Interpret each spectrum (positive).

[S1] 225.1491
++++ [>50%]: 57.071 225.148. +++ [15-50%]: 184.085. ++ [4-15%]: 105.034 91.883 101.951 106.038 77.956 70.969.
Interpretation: Unassigned. Retention 55.6 min.

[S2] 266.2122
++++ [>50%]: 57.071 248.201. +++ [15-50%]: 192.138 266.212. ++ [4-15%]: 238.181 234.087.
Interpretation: Peaks explained: 248.201 C16H26NO+, 238.181 C14H24NO2+, 192.138 C12H18NO+, 57.071 C4H9+. Ion C16H28NO2+, likely [M+H]+ of C16H27NO2; structure open. Retention 55.8 min.

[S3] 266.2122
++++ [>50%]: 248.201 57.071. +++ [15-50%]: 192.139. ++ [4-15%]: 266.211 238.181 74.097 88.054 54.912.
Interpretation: Main product ions: 248.201 C16H26NO+, 192.139 C12H18NO+, 57.071 C4H9+. Ion C16H28NO2+, likely [M+H]+ of C16H27NO2; structure open. Retention 55.8 min.

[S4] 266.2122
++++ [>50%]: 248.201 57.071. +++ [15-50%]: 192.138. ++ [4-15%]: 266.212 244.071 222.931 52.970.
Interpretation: Fragment formulas: 248.201 C16H26NO+, 192.138 C12H18NO+, 57.071 C4H9+. Ion C16H28NO2+, likely [M+H]+ of C16H27NO2; structure open. Retention 55.8 min.

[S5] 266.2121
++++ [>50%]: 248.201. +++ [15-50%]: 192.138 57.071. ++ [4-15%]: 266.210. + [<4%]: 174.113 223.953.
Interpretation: Fragments: 248.201 C16H26NO+, 192.138 C12H18NO+, 57.071 C4H9+. Ion C16H28NO2+, likely [M+H]+ of C16H27NO2; structure open. Retention 55.8 min.

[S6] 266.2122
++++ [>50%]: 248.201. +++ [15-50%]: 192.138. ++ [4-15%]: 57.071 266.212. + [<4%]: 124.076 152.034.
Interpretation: Fragment formulas: 248.201 C16H26NO+, 192.138 C12H18NO+. Ion C16H28NO2+, likely [M+H]+ of C16H27NO2; structure open. Retention 55.9 min.

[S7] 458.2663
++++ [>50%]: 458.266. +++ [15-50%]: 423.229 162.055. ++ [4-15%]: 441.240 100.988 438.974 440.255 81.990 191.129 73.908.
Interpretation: Assigned ions: 423.229 C25H31N2O4+, 162.055 C9H8NO2+. Ion formula C25H36N3O5+; adduct and structure open. Retention 55.9 min.
Candidates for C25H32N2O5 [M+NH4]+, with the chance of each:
Ifetroban, CCCCCNC(=O)c1coc(C2C3CCC(O3)C2Cc2ccccc2CCC(=O)O)n1, p=30%
something else, p=70%

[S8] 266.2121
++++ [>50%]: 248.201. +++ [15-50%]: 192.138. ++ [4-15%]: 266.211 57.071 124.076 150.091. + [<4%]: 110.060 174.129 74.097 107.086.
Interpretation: Peaks explained: 248.201 C16H26NO+, 192.138 C12H18NO+, 57.071 C4H9+. Ion C16H28NO2+, likely [M+H]+ of C16H27NO2; structure open. Retention 55.9 min.

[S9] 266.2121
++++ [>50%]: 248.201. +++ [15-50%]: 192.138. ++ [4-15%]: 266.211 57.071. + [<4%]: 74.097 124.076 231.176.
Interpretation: Main product ions: 248.201 C16H26NO+, 192.138 C12H18NO+. Ion C16H28NO2+, likely [M+H]+ of C16H27NO2; structure open. Retention 56.0 min.

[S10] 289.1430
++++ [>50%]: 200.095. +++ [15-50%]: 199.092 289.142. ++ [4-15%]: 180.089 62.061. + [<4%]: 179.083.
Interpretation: Unknown. Retention 56.0 min.

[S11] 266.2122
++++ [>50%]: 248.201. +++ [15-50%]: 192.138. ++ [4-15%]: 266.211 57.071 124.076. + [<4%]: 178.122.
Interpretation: Fragment formulas: 248.201 C16H26NO+, 192.138 C12H18NO+. Ion C16H28NO2+, likely [M+H]+ of C16H27NO2; structure open. Retention 56.0 min.

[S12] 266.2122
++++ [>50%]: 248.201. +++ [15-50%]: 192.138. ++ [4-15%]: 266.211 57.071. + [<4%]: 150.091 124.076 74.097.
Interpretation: Fragment formulas: 248.201 C16H26NO+, 192.138 C12H18NO+. Ion C16H28NO2+, likely [M+H]+ of C16H27NO2; structure open. Retention 56.0 min.

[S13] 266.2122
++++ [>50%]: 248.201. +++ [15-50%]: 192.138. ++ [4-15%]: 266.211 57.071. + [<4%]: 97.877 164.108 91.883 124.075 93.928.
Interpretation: Main product ions: 248.201 C16H26NO+, 192.138 C12H18NO+, 57.071 C4H9+. Ion C16H28NO2+, likely [M+H]+ of C16H27NO2; structure open. Retention 56.1 min.

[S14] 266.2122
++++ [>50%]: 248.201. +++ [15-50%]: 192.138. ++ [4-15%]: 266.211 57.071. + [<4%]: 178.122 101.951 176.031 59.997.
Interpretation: Ion C16H28NO2+, likely [M+H]+ of C16H27NO2; structure open. Retention 56.1 min.

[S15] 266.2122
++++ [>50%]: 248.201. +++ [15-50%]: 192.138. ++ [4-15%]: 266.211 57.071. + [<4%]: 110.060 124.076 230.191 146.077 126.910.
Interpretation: Peaks explained: 248.201 C16H26NO+, 192.138 C12H18NO+. Ion C16H28NO2+, likely [M+H]+ of C16H27NO2; structure open. Retention 56.1 min.

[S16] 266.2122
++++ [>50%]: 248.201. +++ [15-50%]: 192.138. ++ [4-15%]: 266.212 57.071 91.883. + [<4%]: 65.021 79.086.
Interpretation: Fragments: 248.201 C16H26NO+, 192.138 C12H18NO+. Ion C16H28NO2+, likely [M+H]+ of C16H27NO2; structure open. Retention 56.1 min.

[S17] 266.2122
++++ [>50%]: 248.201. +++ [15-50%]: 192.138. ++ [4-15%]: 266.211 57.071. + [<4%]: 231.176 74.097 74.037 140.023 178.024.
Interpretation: Fragments: 248.201 C16H26NO+, 192.138 C12H18NO+, 57.071 C4H9+. Ion C16H28NO2+, likely [M+H]+ of C16H27NO2; structure open. Retention 56.2 min.

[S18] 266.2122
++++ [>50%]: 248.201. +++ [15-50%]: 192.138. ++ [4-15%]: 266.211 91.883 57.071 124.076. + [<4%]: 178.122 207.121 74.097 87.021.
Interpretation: Ion C16H28NO2+, likely [M+H]+ of C16H27NO2; structure open. Retention 56.2 min.

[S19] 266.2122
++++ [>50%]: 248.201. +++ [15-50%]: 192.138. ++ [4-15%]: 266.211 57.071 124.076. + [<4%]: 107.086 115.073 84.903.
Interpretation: Main product ions: 248.201 C16H26NO+, 192.138 C12H18NO+, 57.071 C4H9+. Ion C16H28NO2+, likely [M+H]+ of C16H27NO2; structure open. Retention 56.2 min.

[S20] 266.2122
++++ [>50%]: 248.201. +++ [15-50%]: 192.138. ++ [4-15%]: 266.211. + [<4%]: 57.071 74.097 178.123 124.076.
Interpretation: Peaks explained: 248.201 C16H26NO+, 192.138 C12H18NO+. Ion C16H28NO2+, likely [M+H]+ of C16H27NO2; structure open. Retention 56.2 min.

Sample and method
Source: Streptomyces coelicolor
Instrument: Diones UltiMate 3000
Preparation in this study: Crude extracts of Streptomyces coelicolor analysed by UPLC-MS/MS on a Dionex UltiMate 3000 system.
Title: Streptomyces data August 2019
Keywords: Streptomyces
